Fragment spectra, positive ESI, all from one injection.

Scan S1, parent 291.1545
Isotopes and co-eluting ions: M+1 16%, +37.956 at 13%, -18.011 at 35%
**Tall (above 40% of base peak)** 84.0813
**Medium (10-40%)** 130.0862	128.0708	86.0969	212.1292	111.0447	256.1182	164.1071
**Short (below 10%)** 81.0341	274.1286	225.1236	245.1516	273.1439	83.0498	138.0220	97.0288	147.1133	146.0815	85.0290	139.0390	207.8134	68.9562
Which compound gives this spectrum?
The ion is C12H23N2O6+. Estimated probability 1.00. Retention 9.4 min. CE 35.
Assigned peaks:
81.0341: C5H5O+
83.0498: C5H7O+
84.0813: C5H10N+
85.0290: C4H5O2+
86.0969: C5H12N+
97.0288: C5H5O2+
111.0447: C6H7O2+
128.0708: C6H10NO2+
130.0862: C6H12NO2+
139.0390: C7H7O3+
146.0815: C6H12NO3+
147.1133: C6H15N2O2+
164.1071: C10H14NO+
212.1292: C11H18NO3+
225.1236: C11H17N2O3+
245.1516: C11H21N2O4+
256.1182: C12H18NO5+
273.1439: C12H21N2O5+
274.1286: C12H20NO6+
Candidates, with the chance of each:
fructosyl-lysine, NC(CCCCNCC(=O)C(O)C(O)C(O)CO)C(=O)O as [M+H-H2O]+ 0.30
NC(CCCCNCC(=O)C(=O)CC(O)CO)C(=O)O as [M+H]+ 0.04
NC(CCCCNC(O)C(O)C(O)C(O)C(O)CO)C(=O)O as [M+H-2H2O]+ 0.03
CC(O)C(O)C(=O)C(=O)CNCCCCC(N)C(=O)O as [M+H]+ 0.03
not listed 0.60

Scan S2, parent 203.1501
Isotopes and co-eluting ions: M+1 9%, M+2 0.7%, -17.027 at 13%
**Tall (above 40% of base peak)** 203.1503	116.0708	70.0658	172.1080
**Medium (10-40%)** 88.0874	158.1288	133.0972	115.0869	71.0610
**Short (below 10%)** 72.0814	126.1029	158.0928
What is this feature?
Symmetric dimethylarginine, C8H18N4O2, [M+H]+, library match (level 2). SMILES C(=NC)(NC)NCCCC(N)C(=O)O The spectrum does not separate it from N,N-dimethylarginine (CN(C)C(=N)NCCCC(N)C(=O)O). Compound class: Carboxylic acids and derivatives. Retention 9.4 min. CE 35.
Assigned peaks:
70.0658: C4H8N+
71.0610: C3H7N2+
72.0814: C4H10N+
88.0874: C3H10N3+
115.0869: C5H11N2O+
116.0708: C5H10NO2+
126.1029: C6H12N3+
133.0972: C5H13N2O2+
158.1288: C7H16N3O+
172.1080: C7H14N3O2+
203.1503: precursor

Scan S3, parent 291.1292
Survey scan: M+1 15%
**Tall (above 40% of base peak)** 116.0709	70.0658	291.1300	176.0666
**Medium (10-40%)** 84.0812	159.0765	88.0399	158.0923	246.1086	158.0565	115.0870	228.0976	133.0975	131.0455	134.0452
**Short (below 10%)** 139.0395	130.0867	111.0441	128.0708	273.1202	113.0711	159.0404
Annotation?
[M+H]+ of C10H18N4O6: Argininosuccinic acid, N=C(NCCCC(N)C(=O)O)NC(CC(=O)O)C(=O)O. Class: Carboxylic acids and derivatives. Estimated probability 0.98. Retention 9.5 min. CE 35.
Assigned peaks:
70.0658: C4H8N+
84.0812: C5H10N+
88.0399: C3H6NO2+
111.0441: C6H7O2+
113.0711: C5H9N2O+
115.0870: C5H11N2O+
116.0709: C5H10NO2+
128.0708: C6H10NO2+
130.0867: C6H12NO2+
131.0455: C4H7N2O3+
133.0975: C5H13N2O2+
134.0452: C4H8NO4+
139.0395: C7H7O3+
158.0565: C5H8N3O3+
158.0923: C6H12N3O2+
159.0404: C5H7N2O4+
159.0765: C6H11N2O3+
176.0666: C5H10N3O4+
228.0976: C9H14N3O4+
246.1086: C9H16N3O5+
273.1202: C10H17N4O5+
291.1300: precursor
Candidates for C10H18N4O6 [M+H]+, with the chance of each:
Argininosuccinic acid, N=C(NCCCC(N)C(=O)O)NC(CC(=O)O)C(=O)O 0.98
not listed 0.02

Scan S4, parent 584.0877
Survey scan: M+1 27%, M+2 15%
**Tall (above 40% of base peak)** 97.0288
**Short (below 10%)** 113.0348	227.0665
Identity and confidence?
The ion is C15H28N3O17P2+. Class: Pyrimidine nucleotides. Estimated probability 1.00. Retention 9.6 min. CE 35.
Assigned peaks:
97.0288: C5H5O2+
Candidates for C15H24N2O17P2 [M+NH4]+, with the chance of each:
O=CC(O)C(O)C(O)C(CO)OP(=O)(OCC1OC(n2ccc(=O)[nH]c2=O)C(O)C1O)OP(=O)(O)O 0.10
Uridine diphosphate glucose, O=c1nc(O)ccn1C1OC(COP(=O)(O)OP(=O)(O)OC2OC(CO)C(O)C(O)C2O)C(O)C1O 0.08
O=c1ccn(C2OC(COP(=O)(O)OP(=O)(O)OC3OC(C(O)CO)C(O)C3O)C(O)C2O)c(=O)[nH]1 0.08
O=c1ccn(C2OC(COP(=O)(OC3OC(CO)C(O)C(O)C3O)OP(=O)(O)O)C(O)C2O)c(=O)[nH]1 0.05
O=c1ccn(C2OC(COP(=O)(O)OP(=O)(O)OCC3(O)OC(CO)C(O)C3O)C(O)C2O)c(=O)[nH]1 0.04
not listed 0.65

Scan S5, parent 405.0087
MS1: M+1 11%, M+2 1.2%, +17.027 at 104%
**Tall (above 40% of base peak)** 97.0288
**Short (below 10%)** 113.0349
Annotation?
Uridine 5'-diphosphate, O=c1ccn(C2OC(COP(=O)(O)OP(=O)(O)O)C(O)C2O)c(=O)[nH]1 or a close isomer (C9H14N2O12P2, [M+H]+). Class: Pyrimidine nucleotides. Estimated probability 0.96. Retention 9.7 min. CE 35.
Assigned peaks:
97.0288: C5H5O2+

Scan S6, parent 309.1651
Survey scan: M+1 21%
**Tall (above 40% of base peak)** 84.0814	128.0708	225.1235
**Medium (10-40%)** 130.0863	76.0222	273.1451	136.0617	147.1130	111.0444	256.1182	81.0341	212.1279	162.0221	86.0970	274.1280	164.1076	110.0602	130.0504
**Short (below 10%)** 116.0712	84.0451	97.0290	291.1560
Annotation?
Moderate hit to fructosyl-lysine, OCC(O)C(O)C(O)C(=O)CNCCCCC(N)C(=O)O; C12H24N2O7 as [M+H]+. The formula is firmer than the structure. Class: Organic acids and derivatives > Carboxylic acids and derivatives. Retention 9.7 min. CE 35.
Assigned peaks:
81.0341: C5H5O+
84.0814: C5H10N+
86.0970: C5H12N+
97.0290: C5H5O2+
110.0602: C6H8NO+
111.0444: C6H7O2+
128.0708: C6H10NO2+
130.0863: C6H12NO2+
147.1130: C6H15N2O2+
164.1076: C10H14NO+
212.1279: C11H18NO3+
225.1235: C11H17N2O3+
273.1451: C12H21N2O5+
291.1560: C12H23N2O6+

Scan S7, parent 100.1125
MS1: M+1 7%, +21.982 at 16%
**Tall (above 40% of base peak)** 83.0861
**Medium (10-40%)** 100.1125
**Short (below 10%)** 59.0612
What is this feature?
The ion is C6H14N+. Estimated probability 1.00. Retention 9.7 min. CE 35.
Assigned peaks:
83.0861: C6H11+
100.1125: precursor

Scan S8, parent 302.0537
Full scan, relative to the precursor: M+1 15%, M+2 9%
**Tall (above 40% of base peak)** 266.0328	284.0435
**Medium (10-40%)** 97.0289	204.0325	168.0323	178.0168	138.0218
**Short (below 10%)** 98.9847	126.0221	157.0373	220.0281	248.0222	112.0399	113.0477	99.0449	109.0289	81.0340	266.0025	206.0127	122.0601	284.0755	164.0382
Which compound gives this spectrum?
C8H16NO9S+; most likely C8H15NO9S as [M+H]+. No structure assigned. Estimated probability 0.92. Retention 9.9 min. CE 35.
Assigned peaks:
97.0289: C5H5O2+
126.0221: C2H8NO3S+
138.0218: C3H8NO3S+
168.0323: C4H10NO4S+
178.0168: C5H8NO4S+
204.0325: C7H10NO4S+
220.0281: C7H10NO5S+
266.0328: C8H12NO7S+
284.0435: C8H14NO8S+
Candidates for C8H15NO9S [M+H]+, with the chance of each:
O=C(NCCS(=O)(=O)O)C1OC(O)C(O)C(O)C1O (in silico) 0.11
not listed 0.89

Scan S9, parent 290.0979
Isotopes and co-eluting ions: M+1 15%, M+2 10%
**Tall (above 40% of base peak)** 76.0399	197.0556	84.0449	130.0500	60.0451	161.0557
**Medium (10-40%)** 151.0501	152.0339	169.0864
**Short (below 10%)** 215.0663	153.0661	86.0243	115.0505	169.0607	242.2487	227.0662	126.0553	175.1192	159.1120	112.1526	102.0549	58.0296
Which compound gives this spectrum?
The ion is C10H16N3O7+. Class: Carboxylic acids and derivatives. Estimated probability 1.00. Retention 10.0 min. CE 35.
Assigned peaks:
60.0451: C2H6NO+
76.0399: C2H6NO2+
84.0449: C4H6NO+
86.0243: C3H4NO2+
115.0505: C4H7N2O2+
130.0500: C5H8NO3+
151.0501: C7H7N2O2+
152.0339: C7H6NO3+
153.0661: C7H9N2O2+
161.0557: C5H9N2O4+
169.0607: C7H9N2O3+
169.0864: C9H13O3+
197.0556: C8H9N2O4+
215.0663: C8H11N2O5+
227.0662: C9H11N2O5+
Candidates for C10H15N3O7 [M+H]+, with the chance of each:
NC(CCC(=O)NC(C=O)C(=O)NCC(=O)O)C(=O)O (in silico) 0.19
not listed 0.81

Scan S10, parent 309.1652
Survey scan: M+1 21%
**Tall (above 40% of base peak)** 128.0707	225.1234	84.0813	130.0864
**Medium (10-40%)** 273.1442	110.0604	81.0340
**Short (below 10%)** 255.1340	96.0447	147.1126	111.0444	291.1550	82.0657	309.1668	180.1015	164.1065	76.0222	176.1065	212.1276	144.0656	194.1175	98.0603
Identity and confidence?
fructosyl-lysine, C12H24N2O7, [M+H]+, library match (level 2). SMILES NC(CCCCNCC(=O)C(O)C(O)C(O)CO)C(=O)O Stereochemistry is not determined. Class: Organic acids and derivatives / Carboxylic acids and derivatives. Retention 10.0 min. CE 35.
Assigned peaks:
81.0340: C5H5O+
82.0657: C5H8N+
84.0813: C5H10N+
96.0447: C5H6NO+
98.0603: C5H8NO+
110.0604: C6H8NO+
111.0444: C6H7O2+
128.0707: C6H10NO2+
130.0864: C6H12NO2+
144.0656: C6H10NO3+
147.1126: C6H15N2O2+
164.1065: C10H14NO+
176.1065: C11H14NO+
180.1015: C10H14NO2+
194.1175: C11H16NO2+
212.1276: C11H18NO3+
225.1234: C11H17N2O3+
255.1340: C12H19N2O4+
273.1442: C12H21N2O5+
291.1550: C12H23N2O6+
309.1668: precursor

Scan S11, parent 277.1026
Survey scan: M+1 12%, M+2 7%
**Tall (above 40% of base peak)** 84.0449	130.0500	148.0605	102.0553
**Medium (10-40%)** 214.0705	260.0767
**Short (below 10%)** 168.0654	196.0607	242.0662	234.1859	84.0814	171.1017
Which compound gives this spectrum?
Putatively .gamma.-Glutamyl-L-glutamic Acid (C10H16N2O7, [M+H]+): NC(CCC(=O)NC(CCC(=O)O)C(=O)O)C(=O)O. (Carboxylic acids and derivatives). Retention 10.1 min. CE 35.
Assigned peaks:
84.0449: C4H6NO+
84.0814: C5H10N+
102.0553: C4H8NO2+
130.0500: C5H8NO3+
148.0605: C5H10NO4+
168.0654: C8H10NO3+
196.0607: C9H10NO4+
214.0705: C9H12NO5+
242.0662: C10H12NO6+
260.0767: C10H14NO7+

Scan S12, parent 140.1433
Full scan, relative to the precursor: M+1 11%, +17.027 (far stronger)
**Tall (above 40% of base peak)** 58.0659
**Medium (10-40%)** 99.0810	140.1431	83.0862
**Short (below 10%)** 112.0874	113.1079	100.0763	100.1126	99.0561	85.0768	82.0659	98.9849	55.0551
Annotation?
The ion is C9H18N+. This ion alone may not settle the call. Estimated probability 0.90. Retention 10.1 min. CE 35.
Assigned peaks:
58.0659: C3H8N+
83.0862: C6H11+
140.1431: precursor
